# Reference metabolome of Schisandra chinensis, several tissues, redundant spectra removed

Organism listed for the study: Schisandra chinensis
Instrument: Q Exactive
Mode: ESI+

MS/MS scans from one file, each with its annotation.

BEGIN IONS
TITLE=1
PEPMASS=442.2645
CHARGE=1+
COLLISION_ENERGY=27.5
442.2695 9 C19H40NO10+ (precursor)
165.0912 19 C10H13O2+
163.0603 17 C6H11O5+
145.0496 47 C6H9O4+
133.0498 18 C5H9O4+
127.0393 25 C6H7O3+
115.0392 11 C5H7O3+
109.1013 4
109.0288 7 C6H5O2+
105.0705 3
99.0446 4
97.0290 36 C5H5O2+
95.0859 5 C7H11+
91.0396 4
87.0446 5 C4H7O2+
85.0291 100 C4H5O2+
81.0705 8 C6H9+
81.0341 5 C5H5O+
79.0548 4
73.0291 26 C3H5O2+
69.0724 9
69.0683 4
69.0343 23 C4H5O+
67.0550 5 C5H7+
61.0293 10 C2H5O2+
57.0343 11 C3H5O+
55.0551 4
55.0187 9 C3H3O+
END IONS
[M+NH4]+ of C19H36O10: CCCCCCCCOC1OC(COC2OCC(O)C(O)C2O)C(O)C(O)C1O, or an isomer much like it. Class: Fatty Acyls. Confidence 0.94.
Ranked candidates for C19H36O10 [M+NH4]+: 14% CCCCCCCCOC1OC(COC2OCC(O)C(O)C2O)C(O)C(O)C1O | 86% other

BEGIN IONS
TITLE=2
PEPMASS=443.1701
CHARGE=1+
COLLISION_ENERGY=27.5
415.2636 18
383.1490 19 C22H23O6+ loss of C2H4O2
355.1537 14 C21H23O5+ loss of C3H4O3
351.1230 18 C21H19O5+ loss of C3H8O3
344.1212 8
343.1176 100 C19H19O6+ loss of C5H8O2
313.1063 17
312.0966 8
311.0912 48 C18H15O5+ loss of C6H12O3
303.1742 11 C22H23O+ loss of C2H4O7
293.1174 9 C19H17O3+ loss of C5H10O5
282.0845 7
281.0807 77 C17H13O4+ loss of C7H14O4
253.0857 45 C16H13O3+ loss of C8H14O5
249.1270 9 C18H17O+ loss of C6H10O7
238.0621 18 C15H10O3+•
225.0910 44 C15H13O2+
221.1323 7 C17H17+
210.0674 19 C14H10O2+•
197.0961 17 C14H13O+
195.0805 7 C14H11O+
182.0728 12 C13H10O+•
169.1012 10 C13H13+
165.0703 7 C13H9+
137.0596 8 C8H9O2+
105.0703 7 C8H9+
95.0861 10 C7H11+
83.0498 8 C5H7O+
END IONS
The ion is C24H27O8+. Confidence 0.94.

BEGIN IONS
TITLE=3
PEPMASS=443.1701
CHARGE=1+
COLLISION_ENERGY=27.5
415.2636 18
383.1490 19 C22H23O6+ loss of C2H4O2
355.1537 14 C21H23O5+ loss of C3H4O3
351.1230 18 C21H19O5+ loss of C3H8O3
344.1212 8
343.1176 100 C19H19O6+ loss of C5H8O2
313.1063 17
312.0966 8
311.0912 48 C18H15O5+ loss of C6H12O3
303.1742 11 C22H23O+ loss of C2H4O7
293.1174 9 C19H17O3+ loss of C5H10O5
282.0845 7
281.0807 77 C17H13O4+ loss of C7H14O4
253.0857 45 C16H13O3+ loss of C8H14O5
249.1270 9 C18H17O+ loss of C6H10O7
238.0621 18 C15H10O3+•
225.0910 44 C15H13O2+
221.1323 7 C17H17+
210.0674 19 C14H10O2+•
197.0961 17 C14H13O+
195.0805 7 C14H11O+
182.0728 12 C13H10O+•
169.1012 10 C13H13+
165.0703 7 C13H9+
137.0596 8 C8H9O2+
105.0703 7 C8H9+
95.0861 10 C7H11+
83.0498 8 C5H7O+
END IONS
The ion is C24H27O8+. Confidence 0.94.

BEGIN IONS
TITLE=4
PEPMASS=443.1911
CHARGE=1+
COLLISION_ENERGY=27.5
443.1874 35 C21H31O10+ (precursor)
263.1613 5
263.1280 26 C15H19O4+ loss of C6H12O6
245.1171 36 C15H17O3+ loss of C6H14O7
233.1174 41 C14H17O3+
227.1066 5 C15H15O2+
217.1222 8 C14H17O2+
215.1073 28 C14H15O2+
212.0835 5
203.1066 9 C13H15O2+
199.1119 10 C14H15O+
187.1118 47 C13H15O+
173.0961 16 C12H13O+
172.0886 9
161.0966 5 C11H13O+
159.1174 14 C12H15+
159.0802 9 C11H11O+
157.1008 7 C12H13+
156.0938 5
135.0806 100 C9H11O+
131.0856 6 C10H11+
119.0859 9 C9H11+
107.0856 7 C8H11+
105.0706 7 C8H9+
97.0650 5 C6H9O+
85.0290 8 C4H5O2+
83.0500 5 C5H7O+
69.0342 8 C4H5O+
END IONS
C21H31O10+; most likely C21H30O10 as [M+H]+. No structure assigned. Class: Prenol lipids. Confidence 0.96.
Ranked candidates for C21H30O10 [M+H]+: 8% CC(C=CC1(O)C(C)=CC(=O)CC1(C)COC1OC(CO)C(O)C(O)C1O)=CC(=O)O | 5% CC(C=CC1(O)C(COC2OC(CO)C(O)C(O)C2O)=CC(=O)CC1(C)C)=CC(=O)O | 87% other

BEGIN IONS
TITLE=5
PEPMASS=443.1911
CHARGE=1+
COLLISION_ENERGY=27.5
356.1684 7
352.4073 7
263.1266 20
245.1174 23 C15H17O3+ loss of C6H14O7
233.1174 35 C14H17O3+
215.1067 18 C14H15O2+
203.1057 10
199.1118 9 C14H15O+
187.1120 27 C13H15O+
173.0962 21 C12H13O+
172.0882 8
159.1171 11 C12H15+
143.0860 8 C11H11+
135.0806 100 C9H11O+
93.0703 7 C7H9+
91.0547 8 C7H7+
70.0939 19
END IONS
C21H31O10+; most likely C21H30O10 as [M+H]+. No structure assigned. Class: Prenol lipids. Confidence 0.94.
Ranked candidates for C21H30O10 [M+H]+: 8% CC(C=CC1(O)C(C)=CC(=O)CC1(C)COC1OC(CO)C(O)C(O)C1O)=CC(=O)O | 5% CC(C=CC1(O)C(COC2OC(CO)C(O)C(O)C2O)=CC(=O)CC1(C)C)=CC(=O)O | 87% other

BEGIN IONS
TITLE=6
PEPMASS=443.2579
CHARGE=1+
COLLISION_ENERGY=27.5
443.2580 100 C30H35O3+ (precursor)
415.2648 3 C29H35O2+ loss of CO
329.1899 3 C24H25O+ loss of C6H10O2
303.1744 8 C22H23O+ loss of C8H12O2
289.1591 4 C21H21O+ loss of C9H14O2
275.1435 4 C20H19O+ loss of C10H16O2
261.1285 4 C19H17O+ loss of C11H18O2
249.1273 10 C18H17O+ loss of C12H18O2
245.1325 4 C19H17+ loss of C11H18O3
237.1273 3 C17H17O+
235.1118 3 C17H15O+
233.1324 3 C18H17+
231.1167 4 C18H15+
221.1320 5 C17H17+
219.1168 4 C17H15+
207.1169 4 C16H15+
206.1088 5 C16H14+•
197.0962 7 C14H13O+
179.0855 3 C14H11+
169.1012 7 C13H13+
119.0857 3 C9H11+
105.0702 4 C8H9+
95.0860 6 C7H11+
93.0704 4 C7H9+
91.0547 3 C7H7+
83.0499 3 C5H7O+
81.0706 4 C6H9+
67.0551 3 C5H7+
END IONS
The ion is C30H35O3+. Confidence 0.93.

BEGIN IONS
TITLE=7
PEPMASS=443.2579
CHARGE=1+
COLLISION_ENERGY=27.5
443.2579 100 C30H35O3+ (precursor)
425.2469 15 C30H33O2+ loss of H2O
415.2630 26 C29H35O2+ loss of CO
344.2133 8 C25H28O+•
329.1896 12 C24H25O+ loss of C6H10O2
303.1741 10 C22H23O+ loss of C8H12O2
301.1588 7 C22H21O+ loss of C8H14O2
289.1588 7 C21H21O+ loss of C9H14O2
287.1433 9 C21H19O+ loss of C9H16O2
261.1277 8 C19H17O+ loss of C11H18O2
259.1118 6 C19H15O+ loss of C11H20O2
249.1270 8 C18H17O+ loss of C12H18O2
245.0960 6 C18H13O+ loss of C12H22O2
237.1274 8 C17H17O+
219.1165 7 C17H15+
199.1117 32 C14H15O+
169.1011 6 C13H13+
157.0648 10 C11H9O+
155.0855 7 C12H11+
143.0854 6 C11H11+
133.1012 6 C10H13+
119.0858 8 C9H11+
105.0702 7 C8H9+
95.0860 10 C7H11+
93.0704 9 C7H9+
91.0547 7 C7H7+
83.0498 11 C5H7O+
67.0551 6 C5H7+
END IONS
The ion is C30H35O3+. Confidence 0.93.

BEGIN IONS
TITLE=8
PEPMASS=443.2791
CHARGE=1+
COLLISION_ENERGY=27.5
425.2628 7
415.2633 10
407.2572 8
207.1170 5 C16H15+
195.0652 29 C10H11O4+
169.1008 8 C13H13+
159.1167 8 C12H15+
157.1019 6 C12H13+
145.1014 12 C11H13+
143.0858 6 C11H11+
135.0809 9 C9H11O+
133.1017 6 C10H13+
131.0861 7 C10H11+
121.1014 5 C9H13+
121.0653 5 C8H9O+
119.0857 12 C9H11+
109.1018 5 C8H13+
107.0863 9 C8H11+
105.0705 11 C8H9+
95.0861 12 C7H11+
93.0705 12 C7H9+
91.0548 9 C7H7+
83.0498 100 C5H7O+
81.0707 6 C6H9+
79.0549 8 C6H7+
69.0968 11
67.0550 7 C5H7+
55.0551 73 C4H7+
END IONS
The ion is C27H39O5+. Confidence 0.92.

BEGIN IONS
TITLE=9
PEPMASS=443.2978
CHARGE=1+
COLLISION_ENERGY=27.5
443.2978 82 C20H39N6O5+ (precursor)
271.1766 10 C12H23N4O3+ loss of C8H16N2O2
175.1192 19 C6H15N4O2+
158.0926 8 C6H12N3O2+
156.1132 8 C7H14N3O+
130.0978 3
128.1072 19 C7H14NO+
116.0710 8 C5H10NO2+
115.0871 3
112.0873 4 C5H10N3+
86.0971 100 C5H12N+
70.0660 20 C4H8N+
69.0708 7 C5H9+
60.0565 7
END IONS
C20H39N6O5+; most likely C20H38N6O5 as [M+H]+. No structure assigned. Confidence 0.99.
Ranked candidates for C20H38N6O5 [M+H]+: 30% Leupeptin acid, CC(=O)NC(CC(C)C)C(=O)NC(CC(C)C)C(=O)NC(CCCN=C(N)N)C(=O)O | 70% other

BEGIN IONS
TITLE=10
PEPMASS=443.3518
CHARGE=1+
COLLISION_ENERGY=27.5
443.3503 12 C29H47O3+ (precursor)
415.3139 4
205.1225 18 C13H17O2+
191.1067 7 C12H15O2+
177.0912 7 C11H13O2+
166.0947 4
165.0912 100 C10H13O2+
163.1119 6 C11H15O+
149.0962 13 C10H13O+
137.1324 2
137.0962 10 C9H13O+
135.1172 3
123.1171 5 C9H15+
121.1015 3
119.0858 5 C9H11+
109.1016 10 C8H13+
107.0860 4 C8H11+
105.0705 3
95.0861 12 C7H11+
93.0705 3
91.0548 3
83.0861 3
83.0499 3
81.0706 14 C6H9+
71.0500 2
69.0707 6 C5H9+
67.0551 7 C5H7+
55.0551 5 C4H7+
END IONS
The ion is C29H47O3+. Class: Prenol lipids. Confidence 1.00.
Ranked candidates: 14% 13'-carboxy-alpha-tocopherol, Cc1c(C)c2c(c(C)c1O)CCC(C)(CCCC(C)CCCC(C)CCCC(C)C(=O)O)O2 as [M+H-H2O]+ | 13% CC(C)=CCCC(C)=CCCC(C)=CCCC(C)(O)CCc1c(C)c(O)c(C)c(C)c1O as [M+H]+ | 73% other

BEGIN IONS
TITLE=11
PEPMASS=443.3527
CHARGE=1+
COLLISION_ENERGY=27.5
443.3520 15 C29H47O3+ (precursor)
425.3418 4 C29H45O2+ loss of H2O
415.3191 4
205.1224 20 C13H17O2+
191.1066 8 C12H15O2+
190.0991 3
189.0914 4
177.0912 9 C11H13O2+
166.0948 4
165.0912 100 C10H13O2+
163.1121 6 C11H15O+
149.0960 14 C10H13O+
137.0961 11 C9H13O+
123.1170 4
119.0856 8 C9H11+
109.1015 10 C8H13+
107.0858 4
105.0704 5 C8H9+
95.0862 10 C7H11+
93.0703 5 C7H9+
91.0547 4
85.0655 17 C5H9O+
83.0864 4 C6H11+
81.0706 13 C6H9+
69.0708 8 C5H9+
67.0551 5 C5H7+
57.0708 26 C4H9+
55.0551 6 C4H7+
END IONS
The ion is C29H47O3+. Class: Prenol lipids. Confidence 1.00.
Ranked candidates: 17% 13'-carboxy-alpha-tocopherol, Cc1c(C)c2c(c(C)c1O)CCC(C)(CCCC(C)CCCC(C)CCCC(C)C(=O)O)O2 as [M+H-H2O]+ | 6% CC(C)=CCCC(C)=CCCC(C)=CCCC(C)(O)CCc1c(C)c(O)c(C)c(C)c1O as [M+H]+ | 4% CC(C=O)=CCCC(C)CCCC(C)CCCC1(C)CCc2c(C)c(O)c(C)c(C)c2O1 as [M+H]+ (in silico) | 73% other

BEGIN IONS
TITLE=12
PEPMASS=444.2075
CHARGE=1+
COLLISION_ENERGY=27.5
359.0279 3
145.0497 3
134.0893 3
133.0860 93 C6H13O3+
133.0497 6 C5H9O4+
127.0393 2
116.0785 2
115.0757 100 C6H11O2+
115.0393 4
101.0602 70 C5H9O2+
97.0288 8 C5H5O2+
91.0579 3
85.0290 14 C4H5O2+
73.0655 6 C4H9O+
73.0474 3
73.0293 7 C3H5O2+
69.0343 7 C4H5O+
61.0293 3
59.0500 32 C3H7O+
57.0343 7 C3H5O+
55.0551 9 C4H7+
55.0187 2
END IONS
C17H34NO12+; most likely C17H30O12 as [M+NH4]+. No structure assigned. Class: Fatty Acyls. Confidence 0.99.

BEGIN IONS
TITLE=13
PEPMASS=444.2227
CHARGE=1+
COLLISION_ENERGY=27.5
359.0240 8
292.0817 7
265.1435 62 C15H21O4+ loss of C6H13NO5
247.1329 100 C15H19O3+ loss of C6H15NO6
229.1222 75 C15H17O2+
219.1380 12 C14H19O2+
203.0345 10 C11H7O4+
201.1272 20 C14H17O+
187.1113 9 C13H15O+
183.1168 10 C14H15+
173.1330 19 C13H17+
173.0960 15 C12H13O+
163.0756 11 C10H11O2+
159.1170 20 C12H15+
149.0599 38 C9H9O2+
145.1012 13 C11H13+
143.0858 7 C11H11+
135.0441 11 C8H7O2+
131.0856 13 C10H11+
121.0652 8 C8H9O+
117.0703 9 C9H9+
105.0703 19 C8H9+
97.0289 7 C5H5O2+
93.0704 9 C7H9+
91.0545 8 C7H7+
85.0290 20 C4H5O2+
73.0475 7
69.0342 9 C4H5O+
END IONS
The ion is C21H34NO9+. Confidence 1.00.

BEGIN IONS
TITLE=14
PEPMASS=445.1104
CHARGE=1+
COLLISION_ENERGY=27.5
445.1103 100 C20H22NaO10+ (precursor)
428.2437 1
359.0268 1
332.0826 1
331.0791 5 C15H16NaO7+ loss of C5H6O3
137.0214 2 C5H6NaO3+
91.0581 1
END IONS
The ion is C20H22NaO10+. Confidence 0.91.

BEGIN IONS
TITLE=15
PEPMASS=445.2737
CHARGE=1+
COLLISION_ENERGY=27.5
445.2745 100 C30H37O3+ (precursor)
427.2641 35 C30H35O2+ loss of H2O
331.2050 17
305.1900 24 C22H25O+ loss of C8H12O2
303.1753 10 C22H23O+ loss of C8H14O2
277.1592 11 C20H21O+ loss of C10H16O2
265.1587 9 C19H21O+ loss of C11H16O2
263.1432 15 C19H19O+ loss of C11H18O2
251.1433 19 C18H19O+ loss of C12H18O2
233.1320 9 C18H17+
221.1324 10 C17H17+
219.1167 10 C17H15+
207.1171 11 C16H15+
201.1277 19 C14H17O+
199.1118 10 C14H15O+
193.1014 9 C15H13+
159.0805 9 C11H11O+
157.1014 9 C12H13+
131.0857 10 C10H11+
119.0858 12 C9H11+
107.0858 10 C8H11+
105.0703 13 C8H9+
95.0860 21 C7H11+
93.0705 18 C7H9+
91.0546 10 C7H7+
83.0498 10 C5H7O+
81.0705 10 C6H9+
67.0551 12 C5H7+
END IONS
The ion is C30H37O3+. Confidence 0.95.

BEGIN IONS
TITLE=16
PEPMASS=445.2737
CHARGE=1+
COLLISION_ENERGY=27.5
445.2737 100 C30H37O3+ (precursor)
427.2633 14 C30H35O2+ loss of H2O
331.2056 10 C24H27O+ loss of C6H10O2
305.1900 37 C22H25O+ loss of C8H12O2
291.1746 8 C21H23O+ loss of C9H14O2
277.1592 12 C20H21O+ loss of C10H16O2
265.1588 16 C19H21O+ loss of C11H16O2
263.1432 15 C19H19O+ loss of C11H18O2
251.1432 32 C18H19O+ loss of C12H18O2
249.1275 11 C18H17O+ loss of C12H20O2
247.1116 8 C18H15O+ loss of C12H22O2
239.1430 9 C17H19O+
235.1119 8 C17H15O+
223.1121 8 C16H15O+
221.1317 9
221.0965 11 C16H13O+
209.0963 14 C15H13O+
207.1174 8 C16H15+
199.1119 12 C14H15O+
181.1012 8 C14H13+
119.0859 8 C9H11+
107.0860 8 C8H11+
105.0703 12 C8H9+
95.0861 17 C7H11+
93.0705 12 C7H9+
91.0547 8 C7H7+
81.0706 11 C6H9+
67.0551 9 C5H7+
END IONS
The ion is C30H37O3+. Confidence 0.95.

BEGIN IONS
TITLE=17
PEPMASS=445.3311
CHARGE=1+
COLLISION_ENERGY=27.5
445.3307 21 C28H45O4+ (precursor)
427.3207 26 C28H43O3+ loss of H2O
217.1223 6 C14H17O2+
207.1017 8 C12H15O3+
203.1066 13 C13H15O2+
193.0861 5 C11H13O3+
189.0910 20 C12H13O2+
177.0911 4 C11H13O2+
175.0754 6 C11H11O2+
167.0703 100 C9H11O3+
166.0625 8
165.0911 11 C10H13O2+
165.0548 15 C9H9O3+
151.0754 28 C9H11O2+
149.0598 5 C9H9O2+
137.1326 6 C10H17+
137.0597 10 C8H9O2+
123.1171 10 C9H15+
109.1015 13 C8H13+
109.0652 4
95.0860 21 C7H11+
93.0704 8 C7H9+
83.0862 5 C6H11+
81.0706 19 C6H9+
71.0499 7 C4H7O+
69.0707 10 C5H9+
67.0550 9 C5H7+
55.0551 7 C4H7+
END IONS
The ion is C28H45O4+. Confidence 0.92.

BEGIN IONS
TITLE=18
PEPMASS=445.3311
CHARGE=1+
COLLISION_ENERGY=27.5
445.3316 11 C28H45O4+ (precursor)
427.3202 7 C28H43O3+ loss of H2O
207.1017 9 C12H15O3+
203.1064 7 C13H15O2+
193.0858 7 C11H13O3+
189.0911 12 C12H13O2+
179.0702 5 C10H11O3+
177.0916 5 C11H13O2+
167.0704 100 C9H11O3+
165.0914 10 C10H13O2+
165.0548 11 C9H9O3+
151.0754 39 C9H11O2+
149.0601 5 C9H9O2+
139.0756 6 C8H11O2+
137.1327 6 C10H17+
137.0597 17 C8H9O2+
123.1171 12 C9H15+
109.1016 21 C8H13+
97.1018 5 C7H13+
95.0861 32 C7H11+
93.0705 10 C7H9+
83.0863 6 C6H11+
81.0706 53 C6H9+
79.0549 7 C6H7+
69.0707 14 C5H9+
67.0551 17 C5H7+
57.0708 6 C4H9+
55.0551 11 C4H7+
END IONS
The ion is C28H45O4+. Class: Prenol lipids. Confidence 0.92.

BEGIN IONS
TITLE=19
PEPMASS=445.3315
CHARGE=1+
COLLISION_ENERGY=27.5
445.3294 24 C28H45O4+ (precursor)
427.3192 32
189.0911 18 C12H13O2+
181.0496 25
167.0705 100
165.0912 80 C10H13O2+
165.0549 15
163.1118 18 C11H15O+
151.0755 28 C9H11O2+
147.1169 33 C11H15+
145.1012 17 C11H13+
135.1169 33 C10H15+
133.1012 35 C10H13+
123.1172 22 C9H15+
121.1015 49 C9H13+
119.0858 40 C9H11+
109.1016 42 C8H13+
107.0859 54 C8H11+
105.0704 33 C8H9+
95.0861 69 C7H11+
93.0704 48 C7H9+
91.0546 23
83.0861 23 C6H11+
81.0706 58 C6H9+
79.0550 18 C6H7+
69.0707 45 C5H9+
67.0550 31 C5H7+
55.0551 27 C4H7+
END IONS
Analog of Ergosterol peroxide (CC(C)C(C)C=CC(C)C1CCC2C1(C)CCC1C23C=CC2(CC(O)CCC12C)OO3); mass difference +15.9949, +O. Likely C28H44O4, observed as [M+H]+. The formula is firmer than the structure.

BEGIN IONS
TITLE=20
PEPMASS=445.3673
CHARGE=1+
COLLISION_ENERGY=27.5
430.1761 4
428.3632 4
427.3638 5
205.1225 9 C13H17O2+
203.1068 5 C13H15O2+
191.1066 6 C12H15O2+
189.0910 4 C12H13O2+
177.0908 5 C11H13O2+
167.0703 22 C9H11O3+
166.0625 8
165.0911 100 C10H13O2+
163.1114 5 C11H15O+
151.0753 8 C9H11O2+
149.0963 7 C10H13O+
137.0963 11 C9H13O+
123.1172 5 C9H15+
109.1015 10 C8H13+
107.0860 4 C8H11+
97.1018 6 C7H13+
95.0860 11 C7H11+
93.0704 6 C7H9+
83.0862 12 C6H11+
81.0705 15 C6H9+
69.0707 19 C5H9+
69.0319 5
67.0551 8 C5H7+
57.0708 7 C4H9+
55.0551 10 C4H7+
END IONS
The ion is C29H49O3+. Class: Prenol lipids. Confidence 1.00.

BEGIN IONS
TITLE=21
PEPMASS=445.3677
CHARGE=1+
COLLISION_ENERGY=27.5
359.0283 27
189.1640 21 C14H21+
181.0496 23
175.1483 19 C13H19+
167.0707 42 C9H11O3+
149.1326 19 C11H17+
147.1171 22 C11H15+
139.0391 23 C7H7O3+
137.1326 19 C10H17+
135.1169 26 C10H15+
133.1013 38 C10H13+
123.1170 23 C9H15+
121.1016 54 C9H13+
119.0859 38 C9H11+
109.1016 52 C8H13+
107.0860 60 C8H11+
105.0704 36 C8H9+
95.0861 100 C7H11+
93.0705 47 C7H9+
91.0590 26
83.0863 27 C6H11+
81.0706 72 C6H9+
79.0549 24 C6H7+
73.0477 18
69.0707 52 C5H9+
67.0551 34 C5H7+
57.0708 20 C4H9+
55.0551 37 C4H7+
END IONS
The ion is C29H49O3+. Confidence 1.00.

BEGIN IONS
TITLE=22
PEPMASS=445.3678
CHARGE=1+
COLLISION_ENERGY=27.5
427.3562 7
205.1225 9
203.1069 5
191.1073 7
177.0913 4
175.1123 3
165.0913 100 C10H13O2+
163.1130 5
159.1165 3
149.0958 10 C10H13O+
145.1013 4
137.0961 10 C9H13O+
135.0807 3 C9H11O+
121.1019 3 C9H13+
119.0861 4 C9H11+
109.1018 8 C8H13+
107.0859 5 C8H11+
97.1018 5 C7H13+
95.0860 11 C7H11+
93.0706 5 C7H9+
83.0862 10 C6H11+
81.0705 12 C6H9+
79.0551 4 C6H7+
71.0862 5 C5H11+
69.0707 24 C5H9+
67.0551 9 C5H7+
57.0708 9 C4H9+
55.0552 12 C4H7+
END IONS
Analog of alpha-TOCHOPHERYL ACETATE (CC(=O)Oc1c(C)c(C)c2c(c1C)CCC(C)(CCCC(C)CCCC(C)CCCC(C)C)O2); mass difference -28.0313, -C2H4. So [M+H]+ of C29H48O3. The link is tentative.
